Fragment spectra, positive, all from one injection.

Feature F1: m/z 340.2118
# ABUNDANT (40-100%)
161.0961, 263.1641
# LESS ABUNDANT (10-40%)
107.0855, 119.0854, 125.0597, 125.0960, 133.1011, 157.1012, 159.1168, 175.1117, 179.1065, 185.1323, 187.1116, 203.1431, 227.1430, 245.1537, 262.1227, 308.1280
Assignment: Likely formula C18H26O5 ([M+NH4]+, ion C18H30NO5+). (p = 0.99). RT = 8.6 min.
Peak formulas, by exact mass: m/z 107.0855 C8H11+ | m/z 119.0854 C9H11+ | m/z 125.0597 C7H9O2+ | m/z 125.0960 C8H13O+ | m/z 157.1012 C12H13+ | m/z 159.1168 C12H15+ | m/z 161.0961 C11H13O+ | m/z 175.1117 C12H15O+ | m/z 179.1065 C11H15O2+ | m/z 185.1323 C14H17+ | m/z 187.1116 C13H15O+ | m/z 203.1431 C14H19O+ | m/z 227.1430 C16H19O+ | m/z 245.1537 C16H21O2+ loss of C2H9NO3 | m/z 263.1641 C16H23O3+ loss of C2H7NO2

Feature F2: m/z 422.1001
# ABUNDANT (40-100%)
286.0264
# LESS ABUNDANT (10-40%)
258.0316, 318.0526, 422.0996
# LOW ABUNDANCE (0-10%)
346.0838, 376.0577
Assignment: Putatively O-Des[2-aminoethyl]-O-carboxymethyl dehydroamlodipine (C20H20ClNO7, [M+H]+): CCOC(=O)c1c(COCC(=O)O)nc(C)c(C(=O)OC)c1-c1ccccc1Cl. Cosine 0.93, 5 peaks. RT = 8.5 min.
Peak formulas, by exact mass: m/z 286.0264 C15H9ClNO3+ | m/z 318.0526 C16H13ClNO4+ | m/z 346.0838 C18H17ClNO4+ from *Cc1nc(C)c(C(=O)OC)c(-c2ccccc2Cl)c1C(=O)OCC | m/z 376.0577 C18H15ClNO6+ loss of C2H6O | m/z 422.0996 C20H21ClNO7+ precursor

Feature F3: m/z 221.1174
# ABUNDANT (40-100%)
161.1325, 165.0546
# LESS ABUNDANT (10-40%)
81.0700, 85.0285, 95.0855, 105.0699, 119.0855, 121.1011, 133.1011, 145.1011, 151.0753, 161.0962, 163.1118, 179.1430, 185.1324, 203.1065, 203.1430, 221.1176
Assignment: Composition C13H17O3+; not identified further. (p = 1.00). RT = 9.0 min.
Peak formulas, by exact mass: m/z 81.0700 C6H9+ | m/z 85.0285 C4H5O2+ | m/z 95.0855 C7H11+ | m/z 105.0699 C8H9+ | m/z 119.0855 C9H11+ | m/z 145.1011 C11H13+ loss of C2H4O3 | m/z 151.0753 C9H11O2+ loss of C4H6O | m/z 161.0962 C11H13O+ loss of C2H4O2 | m/z 163.1118 C11H15O+ loss of C2H2O2 | m/z 165.0546 C9H9O3+ loss of C4H8 | m/z 203.1065 C13H15O2+ loss of H2O | m/z 221.1176 C13H17O3+ precursor

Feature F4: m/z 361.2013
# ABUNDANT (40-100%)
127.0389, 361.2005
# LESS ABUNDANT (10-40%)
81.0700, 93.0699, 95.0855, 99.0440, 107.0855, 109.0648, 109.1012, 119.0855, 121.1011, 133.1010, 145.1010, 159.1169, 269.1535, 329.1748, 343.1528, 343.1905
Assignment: Composition C21H29O5+; not identified further. (p = 1.00). RT = 8.5 min.
Peak formulas, by exact mass: m/z 81.0700 C6H9+ | m/z 93.0699 C7H9+ | m/z 95.0855 C7H11+ | m/z 99.0440 C5H7O2+ | m/z 107.0855 C8H11+ | m/z 109.0648 C7H9O+ | m/z 109.1012 C8H13+ | m/z 119.0855 C9H11+ | m/z 127.0389 C6H7O3+ | m/z 145.1010 C11H13+ | m/z 159.1169 C12H15+ | m/z 269.1535 C18H21O2+ loss of C3H8O3 | m/z 329.1748 C20H25O4+ loss of CH4O | m/z 343.1905 C21H27O4+ loss of H2O | m/z 361.2005 C21H29O5+ precursor

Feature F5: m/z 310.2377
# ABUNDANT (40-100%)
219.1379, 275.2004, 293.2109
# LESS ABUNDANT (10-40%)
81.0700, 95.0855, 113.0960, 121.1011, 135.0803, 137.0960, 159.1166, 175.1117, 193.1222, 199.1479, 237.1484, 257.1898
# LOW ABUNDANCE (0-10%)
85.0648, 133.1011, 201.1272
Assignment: Likely formula C18H28O3 ([M+NH4]+, ion C18H32NO3+). (p = 0.88). RT = 8.7 min.
Peak formulas, by exact mass: m/z 81.0700 C6H9+ | m/z 85.0648 C5H9O+ | m/z 95.0855 C7H11+ | m/z 113.0960 C7H13O+ | m/z 135.0803 C9H11O+ | m/z 137.0960 C9H13O+ | m/z 159.1166 C12H15+ | m/z 193.1222 C12H17O2+ | m/z 199.1479 C15H19+ | m/z 237.1484 C14H21O3+ loss of C4H11N | m/z 257.1898 C18H25O+ loss of 2 H2O + NH3 | m/z 275.2004 C18H27O2+ loss of H2O + NH3 | m/z 293.2109 C18H29O3+ loss of NH3

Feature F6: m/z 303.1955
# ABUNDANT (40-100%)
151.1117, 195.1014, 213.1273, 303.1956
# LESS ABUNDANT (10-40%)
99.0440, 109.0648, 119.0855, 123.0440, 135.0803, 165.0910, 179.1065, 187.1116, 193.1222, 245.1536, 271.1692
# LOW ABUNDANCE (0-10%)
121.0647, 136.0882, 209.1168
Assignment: Composition C19H27O3+; not identified further. (p = 0.99). RT = 9.1 min.
Peak formulas, by exact mass: m/z 99.0440 C5H7O2+ | m/z 109.0648 C7H9O+ | m/z 119.0855 C9H11+ | m/z 121.0647 C8H9O+ | m/z 123.0440 C7H7O2+ | m/z 135.0803 C9H11O+ | m/z 151.1117 C10H15O+ | m/z 165.0910 C10H13O2+ | m/z 179.1065 C11H15O2+ | m/z 187.1116 C13H15O+ | m/z 193.1222 C12H17O2+ | m/z 195.1014 C11H15O3+ | m/z 209.1168 C12H17O3+ loss of C7H10 | m/z 213.1273 C15H17O+ loss of C4H10O2 | m/z 245.1536 C16H21O2+ loss of C3H6O | m/z 271.1692 C18H23O2+ loss of CH4O | m/z 303.1956 C19H27O3+ precursor

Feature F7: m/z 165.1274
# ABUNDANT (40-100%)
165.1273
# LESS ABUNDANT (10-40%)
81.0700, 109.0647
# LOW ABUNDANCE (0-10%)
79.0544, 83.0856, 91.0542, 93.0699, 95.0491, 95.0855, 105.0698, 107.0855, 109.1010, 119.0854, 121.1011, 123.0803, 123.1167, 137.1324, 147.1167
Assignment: Composition C11H17O+; not identified further. (p = 1.00). RT = 8.8 min.
Peak formulas, by exact mass: m/z 79.0544 C6H7+ loss of C5H10O | m/z 81.0700 C6H9+ loss of C5H8O | m/z 83.0856 C6H11+ loss of C5H6O | m/z 91.0542 C7H7+ loss of C4H10O | m/z 93.0699 C7H9+ loss of C4H8O | m/z 95.0491 C6H7O+ loss of C5H10 | m/z 95.0855 C7H11+ loss of C4H6O | m/z 105.0698 C8H9+ loss of C3H8O | m/z 107.0855 C8H11+ loss of C3H6O | m/z 109.0647 C7H9O+ loss of C4H8 | m/z 119.0854 C9H11+ loss of C2H6O | m/z 123.0803 C8H11O+ loss of C3H6 | m/z 123.1167 C9H15+ loss of C2H2O | m/z 137.1324 C10H17+ loss of CO | m/z 147.1167 C11H15+ loss of H2O | m/z 165.1273 C11H17O+ precursor

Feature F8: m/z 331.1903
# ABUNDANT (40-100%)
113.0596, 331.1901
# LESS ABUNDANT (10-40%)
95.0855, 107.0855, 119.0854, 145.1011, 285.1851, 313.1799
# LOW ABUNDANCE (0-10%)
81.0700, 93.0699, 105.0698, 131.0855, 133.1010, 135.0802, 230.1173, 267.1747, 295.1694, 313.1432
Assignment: Composition C20H27O4+; not identified further. (p = 1.00). RT = 8.6 min.
Peak formulas, by exact mass: m/z 81.0700 C6H9+ | m/z 93.0699 C7H9+ | m/z 95.0855 C7H11+ | m/z 105.0698 C8H9+ | m/z 107.0855 C8H11+ | m/z 113.0596 C6H9O2+ | m/z 119.0854 C9H11+ | m/z 131.0855 C10H11+ | m/z 135.0802 C9H11O+ | m/z 145.1011 C11H13+ | m/z 267.1747 C19H23O+ loss of CH2O2 + H2O | m/z 285.1851 C19H25O2+ loss of CH2O2 | m/z 295.1694 C20H23O2+ loss of 2 H2O | m/z 313.1799 C20H25O3+ loss of H2O | m/z 331.1901 C20H27O4+ precursor

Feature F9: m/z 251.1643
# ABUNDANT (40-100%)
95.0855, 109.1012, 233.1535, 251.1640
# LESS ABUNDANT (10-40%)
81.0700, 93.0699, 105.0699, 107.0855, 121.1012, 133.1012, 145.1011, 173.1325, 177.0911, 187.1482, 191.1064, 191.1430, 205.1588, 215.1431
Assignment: Composition C15H23O3+; not identified further. (p = 1.00). RT = 9.0 min.
Peak formulas, by exact mass: m/z 81.0700 C6H9+ | m/z 93.0699 C7H9+ | m/z 95.0855 C7H11+ | m/z 105.0699 C8H9+ | m/z 107.0855 C8H11+ | m/z 109.1012 C8H13+ | m/z 145.1011 C11H13+ | m/z 173.1325 C13H17+ loss of C2H6O3 | m/z 177.0911 C11H13O2+ loss of C4H10O | m/z 187.1482 C14H19+ loss of CH2O2 + H2O | m/z 191.1064 C12H15O2+ loss of C3H8O | m/z 191.1430 C13H19O+ loss of C2H4O2 | m/z 205.1588 C14H21O+ loss of CH2O2 | m/z 215.1431 C15H19O+ loss of 2 H2O | m/z 233.1535 C15H21O2+ loss of H2O | m/z 251.1640 C15H23O3+ precursor

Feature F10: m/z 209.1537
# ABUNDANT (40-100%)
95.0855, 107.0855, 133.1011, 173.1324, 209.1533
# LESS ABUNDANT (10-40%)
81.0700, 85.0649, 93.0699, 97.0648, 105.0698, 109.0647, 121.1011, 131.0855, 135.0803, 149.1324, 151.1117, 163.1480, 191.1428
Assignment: Composition C13H21O2+; not identified further. (p = 1.00). RT = 8.9 min.
Peak formulas, by exact mass: m/z 81.0700 C6H9+ | m/z 85.0649 C5H9O+ | m/z 93.0699 C7H9+ | m/z 95.0855 C7H11+ | m/z 97.0648 C6H9O+ | m/z 105.0698 C8H9+ | m/z 107.0855 C8H11+ | m/z 109.0647 C7H9O+ | m/z 131.0855 C10H11+ loss of C3H10O2 | m/z 135.0803 C9H11O+ loss of C4H10O | m/z 149.1324 C11H17+ loss of C2H4O2 | m/z 151.1117 C10H15O+ loss of C3H6O | m/z 163.1480 C12H19+ loss of CH2O2 | m/z 173.1324 C13H17+ loss of 2 H2O | m/z 191.1428 C13H19O+ loss of H2O | m/z 209.1533 C13H21O2+ precursor

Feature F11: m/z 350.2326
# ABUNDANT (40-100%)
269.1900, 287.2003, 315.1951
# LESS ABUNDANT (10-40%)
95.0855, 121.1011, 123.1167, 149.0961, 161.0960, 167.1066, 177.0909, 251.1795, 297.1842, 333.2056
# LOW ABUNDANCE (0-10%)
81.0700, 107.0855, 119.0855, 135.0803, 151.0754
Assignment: Likely formula C20H28O4 ([M+NH4]+, ion C20H32NO4+). (p = 0.99). RT = 8.6 min.
Peak formulas, by exact mass: m/z 81.0700 C6H9+ | m/z 95.0855 C7H11+ | m/z 107.0855 C8H11+ | m/z 119.0855 C9H11+ | m/z 123.1167 C9H15+ | m/z 135.0803 C9H11O+ | m/z 149.0961 C10H13O+ | m/z 151.0754 C9H11O2+ | m/z 161.0960 C11H13O+ | m/z 167.1066 C10H15O2+ | m/z 177.0909 C11H13O2+ | m/z 251.1795 C19H23+ loss of CH9NO4 | m/z 269.1900 C19H25O+ loss of CH7NO3 | m/z 287.2003 C19H27O2+ loss of CH5NO2 | m/z 297.1842 C20H25O2+ loss of 2 H2O + NH3 | m/z 315.1951 C20H27O3+ loss of H2O + NH3 | m/z 333.2056 C20H29O4+ loss of NH3

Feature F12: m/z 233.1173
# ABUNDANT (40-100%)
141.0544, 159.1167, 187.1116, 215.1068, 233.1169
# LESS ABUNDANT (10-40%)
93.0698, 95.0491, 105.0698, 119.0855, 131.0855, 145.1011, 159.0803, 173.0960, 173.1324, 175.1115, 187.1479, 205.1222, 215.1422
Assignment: Composition C14H17O3+; not identified further. (p = 1.00). RT = 9.1 min.
Peak formulas, by exact mass: m/z 93.0698 C7H9+ | m/z 95.0491 C6H7O+ | m/z 105.0698 C8H9+ | m/z 119.0855 C9H11+ | m/z 131.0855 C10H11+ | m/z 141.0544 C7H9O3+ loss of C7H8 | m/z 145.1011 C11H13+ loss of C3H4O3 | m/z 159.0803 C11H11O+ loss of C3H6O2 | m/z 159.1167 C12H15+ loss of C2H2O3 | m/z 173.0960 C12H13O+ loss of C2H4O2 | m/z 175.1115 C12H15O+ loss of C2H2O2 | m/z 187.1116 C13H15O+ loss of CH2O2 | m/z 205.1222 C13H17O2+ loss of CO | m/z 215.1068 C14H15O2+ loss of H2O | m/z 233.1169 C14H17O3+ precursor

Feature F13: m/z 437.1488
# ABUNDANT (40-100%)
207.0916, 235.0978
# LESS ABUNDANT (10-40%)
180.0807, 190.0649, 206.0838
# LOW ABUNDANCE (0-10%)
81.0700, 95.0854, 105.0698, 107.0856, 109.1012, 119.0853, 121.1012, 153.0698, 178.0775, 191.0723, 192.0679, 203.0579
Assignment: [M+H]+ of Losartan carboxylic acid (C22H21ClN6O2); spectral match. CCCCc1nc(Cl)c(C(=O)O)n1Cc1ccc(-c2ccccc2-c2nn[nH]n2)cc1. (Benzenoids > Benzene and substituted derivatives). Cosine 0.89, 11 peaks. RT = 8.7 min.
Peak formulas, by exact mass: m/z 153.0698 C12H9+ | m/z 180.0807 C13H10N+ | m/z 190.0649 C14H8N+ | m/z 203.0579 C8H12ClN2O2+ from *n1c(CCCC)nc(Cl)c1C(=O)O | m/z 206.0838 C14H10N2+• | m/z 207.0916 C14H11N2+ | m/z 235.0978 C14H11N4+ from *Cc1ccc(-c2ccccc2-c2nn[nH]n2)cc1

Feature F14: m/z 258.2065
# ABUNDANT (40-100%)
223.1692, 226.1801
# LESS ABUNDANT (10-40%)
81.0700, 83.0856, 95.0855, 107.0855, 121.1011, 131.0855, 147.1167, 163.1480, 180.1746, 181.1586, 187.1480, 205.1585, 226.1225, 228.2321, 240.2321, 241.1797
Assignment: Composition C14H28NO3+; not identified further. (p = 1.00). RT = 9.1 min.
Peak formulas, by exact mass: m/z 81.0700 C6H9+ | m/z 83.0856 C6H11+ | m/z 95.0855 C7H11+ | m/z 107.0855 C8H11+ | m/z 131.0855 C10H11+ | m/z 147.1167 C11H15+ | m/z 163.1480 C12H19+ loss of C2H9NO3 | m/z 180.1746 C12H22N+ loss of C2H6O3 | m/z 181.1586 C12H21O+ loss of C2H7NO2 | m/z 187.1480 C14H19+ loss of H9NO3 | m/z 205.1585 C14H21O+ loss of 2 H2O + NH3 | m/z 223.1692 C14H23O2+ loss of H2O + NH3 | m/z 226.1801 C13H24NO2+ loss of CH4O | m/z 241.1797 C14H25O3+ loss of NH3

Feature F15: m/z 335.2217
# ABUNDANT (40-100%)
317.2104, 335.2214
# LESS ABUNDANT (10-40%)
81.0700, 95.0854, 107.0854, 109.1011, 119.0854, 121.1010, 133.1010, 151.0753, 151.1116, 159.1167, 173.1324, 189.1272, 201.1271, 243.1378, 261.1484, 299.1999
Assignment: Composition C20H31O4+; not identified further. (p = 1.00). RT = 9.1 min.
Peak formulas, by exact mass: m/z 81.0700 C6H9+ | m/z 95.0854 C7H11+ | m/z 107.0854 C8H11+ | m/z 109.1011 C8H13+ | m/z 119.0854 C9H11+ | m/z 151.0753 C9H11O2+ | m/z 151.1116 C10H15O+ | m/z 159.1167 C12H15+ | m/z 173.1324 C13H17+ | m/z 189.1272 C13H17O+ | m/z 201.1271 C14H17O+ | m/z 261.1484 C16H21O3+ loss of C4H10O | m/z 299.1999 C20H27O2+ loss of 2 H2O | m/z 317.2104 C20H29O3+ loss of H2O | m/z 335.2214 C20H31O4+ precursor

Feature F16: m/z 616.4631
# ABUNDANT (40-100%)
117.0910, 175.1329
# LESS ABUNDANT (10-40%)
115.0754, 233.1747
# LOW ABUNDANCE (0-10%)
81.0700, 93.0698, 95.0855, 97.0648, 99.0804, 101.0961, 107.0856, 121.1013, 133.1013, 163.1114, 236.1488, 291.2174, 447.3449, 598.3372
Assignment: PPG (10), CC(O)COC(C)COC(C)COC(C)COC(C)COC(C)COC(C)COC(C)COC(C)COC(C)CO or a close isomer (C30H62O11, [M+NH4]+). Class: Organooxygen compounds. (p = 0.92). RT = 9.1 min.
Chance of each structure for C30H62O11 [M+NH4]+: PPG (10), CC(O)COC(C)COC(C)COC(C)COC(C)COC(C)COC(C)COC(C)COC(C)COC(C)CO, p=0.47 | CC(O)COC(C)COC(C)COC(C)COC(C)COCC(C)OCC(C)OCC(C)OCC(C)OCC(C)O, p=0.10 | none of these, p=0.43
Peak formulas, by exact mass: m/z 97.0648 C6H9O+ | m/z 99.0804 C6H11O+ | m/z 115.0754 C6H11O2+ | m/z 117.0910 C6H13O2+ | m/z 175.1329 C9H19O3+ | m/z 233.1747 C12H25O4+

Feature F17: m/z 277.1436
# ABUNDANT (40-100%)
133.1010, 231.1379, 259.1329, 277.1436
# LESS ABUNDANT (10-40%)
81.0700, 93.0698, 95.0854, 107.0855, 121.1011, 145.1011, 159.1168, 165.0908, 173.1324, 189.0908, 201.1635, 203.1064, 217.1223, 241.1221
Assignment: Composition C16H21O4+; not identified further. (p = 0.99). RT = 9.1 min.
Chance of each structure: CC1=C(C)C(=O)C(CCC2(C)CCC(=O)O2)=C(C)C1=O as [M+H]+, p=0.17 | Tocopheronic acid, CC1=C(C)C(=O)C(CCC(C)(O)CCC(=O)O)=C(C)C1=O as [M+H-H2O]+, p=0.11 | CC(=CCC1=C(C)C(=O)C(C)=C(C)C1=O)CCC(=O)O as [M+H]+, p=0.09 | none of these, p=0.63
Peak formulas, by exact mass: m/z 81.0700 C6H9+ | m/z 93.0698 C7H9+ | m/z 95.0854 C7H11+ | m/z 107.0855 C8H11+ | m/z 145.1011 C11H13+ | m/z 159.1168 C12H15+ | m/z 165.0908 C10H13O2+ | m/z 173.1324 C13H17+ | m/z 189.0908 C12H13O2+ loss of C4H8O2 | m/z 203.1064 C13H15O2+ loss of C3H6O2 | m/z 217.1223 C14H17O2+ loss of C2H4O2 | m/z 231.1379 C15H19O2+ loss of CH2O2 | m/z 241.1221 C16H17O2+ loss of 2 H2O | m/z 259.1329 C16H19O3+ loss of H2O | m/z 277.1436 C16H21O4+ precursor

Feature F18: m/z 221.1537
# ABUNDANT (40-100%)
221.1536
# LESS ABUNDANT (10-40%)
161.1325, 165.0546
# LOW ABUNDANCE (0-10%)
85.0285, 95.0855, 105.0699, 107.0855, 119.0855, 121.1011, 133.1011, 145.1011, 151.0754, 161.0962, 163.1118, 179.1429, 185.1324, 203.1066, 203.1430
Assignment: Composition C14H21O2+; not identified further. (p = 0.99). RT = 9.0 min.
Peak formulas, by exact mass: m/z 85.0285 C4H5O2+ | m/z 95.0855 C7H11+ | m/z 105.0699 C8H9+ | m/z 107.0855 C8H11+ | m/z 119.0855 C9H11+ | m/z 145.1011 C11H13+ loss of C3H8O2 | m/z 151.0754 C9H11O2+ loss of C5H10 | m/z 161.0962 C11H13O+ loss of C3H8O | m/z 161.1325 C12H17+ loss of C2H4O2 | m/z 163.1118 C11H15O+ loss of C3H6O | m/z 179.1429 C12H19O+ loss of C2H2O | m/z 185.1324 C14H17+ loss of 2 H2O | m/z 203.1430 C14H19O+ loss of H2O | m/z 221.1536 C14H21O2+ precursor

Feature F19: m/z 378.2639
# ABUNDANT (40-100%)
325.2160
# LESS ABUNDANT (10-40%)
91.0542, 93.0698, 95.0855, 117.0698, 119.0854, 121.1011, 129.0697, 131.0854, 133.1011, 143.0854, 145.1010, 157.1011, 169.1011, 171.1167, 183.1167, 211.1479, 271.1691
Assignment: [M+NH4]+, C22H32O4, CC#CCC(C)C(O)C=CC1C(O)CC2CC(=CCCCC(=O)O)CC21, Iloprost [level 2]. Compound class: Fatty Acyls. RT = 9.2 min.
Peak formulas, by exact mass: m/z 91.0542 C7H7+ | m/z 93.0698 C7H9+ | m/z 95.0855 C7H11+ | m/z 117.0698 C9H9+ | m/z 119.0854 C9H11+ | m/z 129.0697 C10H9+ | m/z 131.0854 C10H11+ | m/z 143.0854 C11H11+ | m/z 145.1010 C11H13+ | m/z 157.1011 C12H13+ | m/z 169.1011 C13H13+ | m/z 171.1167 C13H15+ | m/z 183.1167 C14H15+ | m/z 325.2160 C22H29O2+ loss of 2 H2O + NH3

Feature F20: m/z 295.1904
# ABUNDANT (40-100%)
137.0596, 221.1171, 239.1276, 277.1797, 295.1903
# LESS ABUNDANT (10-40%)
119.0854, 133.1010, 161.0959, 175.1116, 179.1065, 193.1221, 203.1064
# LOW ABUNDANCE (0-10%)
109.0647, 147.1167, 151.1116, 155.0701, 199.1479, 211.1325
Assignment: Composition C17H27O4+; not identified further. (p = 0.99). RT = 9.2 min.
Peak formulas, by exact mass: m/z 109.0647 C7H9O+ | m/z 119.0854 C9H11+ | m/z 137.0596 C8H9O2+ | m/z 147.1167 C11H15+ | m/z 151.1116 C10H15O+ | m/z 155.0701 C8H11O3+ | m/z 161.0959 C11H13O+ | m/z 175.1116 C12H15O+ | m/z 179.1065 C11H15O2+ | m/z 193.1221 C12H17O2+ | m/z 199.1479 C15H19+ loss of C2H8O4 | m/z 211.1325 C12H19O3+ loss of C5H8O | m/z 221.1171 C13H17O3+ loss of C4H10O | m/z 239.1276 C13H19O4+ loss of C4H8 | m/z 277.1797 C17H25O3+ loss of H2O | m/z 295.1903 C17H27O4+ precursor

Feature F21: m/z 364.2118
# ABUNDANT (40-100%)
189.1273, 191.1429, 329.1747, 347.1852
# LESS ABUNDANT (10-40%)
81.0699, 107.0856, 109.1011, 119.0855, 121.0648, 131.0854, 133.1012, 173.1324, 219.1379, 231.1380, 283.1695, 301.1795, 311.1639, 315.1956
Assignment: Composition C20H30NO5+; not identified further. (p = 1.00). RT = 8.8 min.
Peak formulas, by exact mass: m/z 81.0699 C6H9+ | m/z 107.0856 C8H11+ | m/z 109.1011 C8H13+ | m/z 119.0855 C9H11+ | m/z 121.0648 C8H9O+ | m/z 131.0854 C10H11+ | m/z 173.1324 C13H17+ | m/z 189.1273 C13H17O+ | m/z 191.1429 C13H19O+ | m/z 219.1379 C14H19O2+ | m/z 231.1380 C15H19O2+ | m/z 283.1695 C19H23O2+ loss of CH7NO3 | m/z 301.1795 C19H25O3+ loss of CH5NO2 | m/z 311.1639 C20H23O3+ loss of 2 H2O + NH3 | m/z 329.1747 C20H25O4+ loss of H2O + NH3 | m/z 347.1852 C20H27O5+ loss of NH3

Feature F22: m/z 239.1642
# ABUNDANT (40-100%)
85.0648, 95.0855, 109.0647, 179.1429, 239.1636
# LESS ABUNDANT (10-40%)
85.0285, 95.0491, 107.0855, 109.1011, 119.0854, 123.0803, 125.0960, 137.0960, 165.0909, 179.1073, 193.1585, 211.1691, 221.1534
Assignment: Composition C14H23O3+; not identified further. (p = 0.99). RT = 8.7 min.
Peak formulas, by exact mass: m/z 85.0285 C4H5O2+ | m/z 85.0648 C5H9O+ | m/z 95.0491 C6H7O+ | m/z 95.0855 C7H11+ | m/z 107.0855 C8H11+ | m/z 109.0647 C7H9O+ | m/z 109.1011 C8H13+ | m/z 119.0854 C9H11+ | m/z 123.0803 C8H11O+ | m/z 125.0960 C8H13O+ | m/z 137.0960 C9H13O+ | m/z 165.0909 C10H13O2+ loss of C4H10O | m/z 179.1073 C11H15O2+ loss of C3H8O | m/z 179.1429 C12H19O+ loss of C2H4O2 | m/z 193.1585 C13H21O+ loss of CH2O2 | m/z 211.1691 C13H23O2+ loss of CO | m/z 221.1534 C14H21O2+ loss of H2O | m/z 239.1636 C14H23O3+ precursor

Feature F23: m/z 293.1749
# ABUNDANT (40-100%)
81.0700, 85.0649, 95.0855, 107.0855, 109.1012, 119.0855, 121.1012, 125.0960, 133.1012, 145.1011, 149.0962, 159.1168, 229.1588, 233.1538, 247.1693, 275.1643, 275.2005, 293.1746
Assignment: Composition C17H25O4+; not identified further. (p = 1.00). RT = 9.1 min.
Peak formulas, by exact mass: m/z 81.0700 C6H9+ | m/z 85.0649 C5H9O+ | m/z 95.0855 C7H11+ | m/z 107.0855 C8H11+ | m/z 109.1012 C8H13+ | m/z 119.0855 C9H11+ | m/z 125.0960 C8H13O+ | m/z 145.1011 C11H13+ | m/z 149.0962 C10H13O+ | m/z 159.1168 C12H15+ | m/z 229.1588 C16H21O+ loss of CH2O2 + H2O | m/z 233.1538 C15H21O2+ loss of C2H4O2 | m/z 247.1693 C16H23O2+ loss of CH2O2 | m/z 275.1643 C17H23O3+ loss of H2O | m/z 293.1746 C17H25O4+ precursor

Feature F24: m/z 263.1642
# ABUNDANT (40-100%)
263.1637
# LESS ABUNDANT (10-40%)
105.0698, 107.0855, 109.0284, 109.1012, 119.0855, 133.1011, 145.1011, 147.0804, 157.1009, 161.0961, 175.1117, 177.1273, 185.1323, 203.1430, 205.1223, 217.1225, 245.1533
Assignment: Composition C16H23O3+; not identified further. (p = 1.00). RT = 8.6 min.
Peak formulas, by exact mass: m/z 105.0698 C8H9+ | m/z 107.0855 C8H11+ | m/z 109.0284 C6H5O2+ | m/z 109.1012 C8H13+ | m/z 119.0855 C9H11+ | m/z 145.1011 C11H13+ | m/z 147.0804 C10H11O+ | m/z 157.1009 C12H13+ | m/z 161.0961 C11H13O+ | m/z 175.1117 C12H15O+ loss of C4H8O2 | m/z 177.1273 C12H17O+ loss of C4H6O2 | m/z 185.1323 C14H17+ loss of C2H6O3 | m/z 203.1430 C14H19O+ loss of C2H4O2 | m/z 205.1223 C13H17O2+ loss of C3H6O | m/z 217.1225 C14H17O2+ loss of C2H6O | m/z 245.1533 C16H21O2+ loss of H2O | m/z 263.1637 C16H23O3+ precursor

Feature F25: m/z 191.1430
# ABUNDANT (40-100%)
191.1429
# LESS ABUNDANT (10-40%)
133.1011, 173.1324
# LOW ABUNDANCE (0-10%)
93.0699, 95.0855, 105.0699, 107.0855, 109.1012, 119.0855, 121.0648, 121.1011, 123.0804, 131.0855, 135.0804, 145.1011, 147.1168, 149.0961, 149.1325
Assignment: Composition C13H19O+; not identified further. (p = 1.00). RT = 9.1 min.
Peak formulas, by exact mass: m/z 93.0699 C7H9+ loss of C6H10O | m/z 95.0855 C7H11+ loss of C6H8O | m/z 105.0699 C8H9+ loss of C5H10O | m/z 107.0855 C8H11+ loss of C5H8O | m/z 109.1012 C8H13+ loss of C5H6O | m/z 119.0855 C9H11+ loss of C4H8O | m/z 121.0648 C8H9O+ loss of C5H10 | m/z 123.0804 C8H11O+ loss of C5H8 | m/z 131.0855 C10H11+ loss of C3H8O | m/z 135.0804 C9H11O+ loss of C4H8 | m/z 145.1011 C11H13+ loss of C2H6O | m/z 147.1168 C11H15+ loss of C2H4O | m/z 149.0961 C10H13O+ loss of C3H6 | m/z 149.1325 C11H17+ loss of C2H2O | m/z 173.1324 C13H17+ loss of H2O | m/z 191.1429 C13H19O+ precursor

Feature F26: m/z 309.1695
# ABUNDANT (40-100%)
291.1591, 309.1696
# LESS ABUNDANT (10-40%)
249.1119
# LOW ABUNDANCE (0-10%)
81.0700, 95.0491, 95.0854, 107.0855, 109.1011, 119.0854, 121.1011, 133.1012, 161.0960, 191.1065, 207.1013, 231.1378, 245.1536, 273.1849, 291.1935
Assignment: Likely formula C17H24O5 ([M+H]+, ion C17H25O5+). (p = 0.94). RT = 9.2 min.
Peak formulas, by exact mass: m/z 81.0700 C6H9+ | m/z 95.0491 C6H7O+ | m/z 95.0854 C7H11+ | m/z 107.0855 C8H11+ | m/z 109.1011 C8H13+ | m/z 119.0854 C9H11+ | m/z 161.0960 C11H13O+ | m/z 191.1065 C12H15O2+ | m/z 207.1013 C12H15O3+ | m/z 231.1378 C15H19O2+ loss of C2H6O3 | m/z 245.1536 C16H21O2+ loss of CH2O2 + H2O | m/z 249.1119 C14H17O4+ loss of C3H8O | m/z 291.1591 C17H23O4+ loss of H2O | m/z 309.1696 C17H25O5+ precursor

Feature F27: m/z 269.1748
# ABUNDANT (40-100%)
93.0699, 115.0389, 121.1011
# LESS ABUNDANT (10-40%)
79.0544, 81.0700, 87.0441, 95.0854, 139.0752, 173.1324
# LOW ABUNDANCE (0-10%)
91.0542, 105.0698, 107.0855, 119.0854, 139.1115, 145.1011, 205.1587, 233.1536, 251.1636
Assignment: Composition C15H25O4+; not identified further. (p = 0.99). RT = 9.0 min.
Peak formulas, by exact mass: m/z 79.0544 C6H7+ | m/z 81.0700 C6H9+ | m/z 87.0441 C4H7O2+ | m/z 91.0542 C7H7+ | m/z 93.0699 C7H9+ | m/z 95.0854 C7H11+ | m/z 105.0698 C8H9+ | m/z 107.0855 C8H11+ | m/z 115.0389 C5H7O3+ | m/z 119.0854 C9H11+ | m/z 139.0752 C8H11O2+ | m/z 139.1115 C9H15O+ | m/z 145.1011 C11H13+ | m/z 173.1324 C13H17+ loss of C2H8O4 | m/z 205.1587 C14H21O+ loss of CH2O2 + H2O | m/z 233.1536 C15H21O2+ loss of 2 H2O | m/z 251.1636 C15H23O3+ loss of H2O

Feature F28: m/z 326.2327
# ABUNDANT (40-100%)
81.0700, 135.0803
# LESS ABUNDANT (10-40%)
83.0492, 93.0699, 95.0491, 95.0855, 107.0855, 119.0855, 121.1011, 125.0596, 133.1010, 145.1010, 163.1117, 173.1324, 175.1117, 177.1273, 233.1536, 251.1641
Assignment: Composition C18H32NO4+; not identified further. (p = 0.99). RT = 9.0 min.
Peak formulas, by exact mass: m/z 81.0700 C6H9+ | m/z 83.0492 C5H7O+ | m/z 93.0699 C7H9+ | m/z 95.0491 C6H7O+ | m/z 95.0855 C7H11+ | m/z 107.0855 C8H11+ | m/z 119.0855 C9H11+ | m/z 125.0596 C7H9O2+ | m/z 135.0803 C9H11O+ | m/z 145.1010 C11H13+ | m/z 163.1117 C11H15O+ | m/z 173.1324 C13H17+ | m/z 175.1117 C12H15O+ | m/z 177.1273 C12H17O+ | m/z 233.1536 C15H21O2+ loss of C3H11NO2 | m/z 251.1641 C15H23O3+ loss of C3H9NO

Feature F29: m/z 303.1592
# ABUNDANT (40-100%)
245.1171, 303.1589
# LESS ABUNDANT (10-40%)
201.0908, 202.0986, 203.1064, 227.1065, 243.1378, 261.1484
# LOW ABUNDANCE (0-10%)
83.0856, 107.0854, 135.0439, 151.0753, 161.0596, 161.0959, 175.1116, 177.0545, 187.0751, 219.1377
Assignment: Composition C18H23O4+; not identified further. (p = 1.00). RT = 8.8 min.
Peak formulas, by exact mass: m/z 83.0856 C6H11+ | m/z 107.0854 C8H11+ | m/z 135.0439 C8H7O2+ | m/z 151.0753 C9H11O2+ | m/z 161.0596 C10H9O2+ | m/z 161.0959 C11H13O+ | m/z 175.1116 C12H15O+ | m/z 177.0545 C10H9O3+ | m/z 187.0751 C12H11O2+ | m/z 201.0908 C13H13O2+ | m/z 202.0986 C13H14O2+• | m/z 203.1064 C13H15O2+ | m/z 219.1377 C14H19O2+ loss of C4H4O2 | m/z 227.1065 C15H15O2+ loss of C3H8O2 | m/z 243.1378 C16H19O2+ loss of C2H4O2 | m/z 245.1171 C15H17O3+ loss of C3H6O | m/z 261.1484 C16H21O3+ loss of C2H2O | m/z 303.1589 C18H23O4+ precursor

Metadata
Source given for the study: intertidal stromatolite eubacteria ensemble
Instrument: Q Exactive
Setting: stromatolite barrage pool
Method: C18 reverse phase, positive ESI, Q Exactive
Extract: methanol (100%)
Material: pool water (dissolved organic matter)
Site: S8
Data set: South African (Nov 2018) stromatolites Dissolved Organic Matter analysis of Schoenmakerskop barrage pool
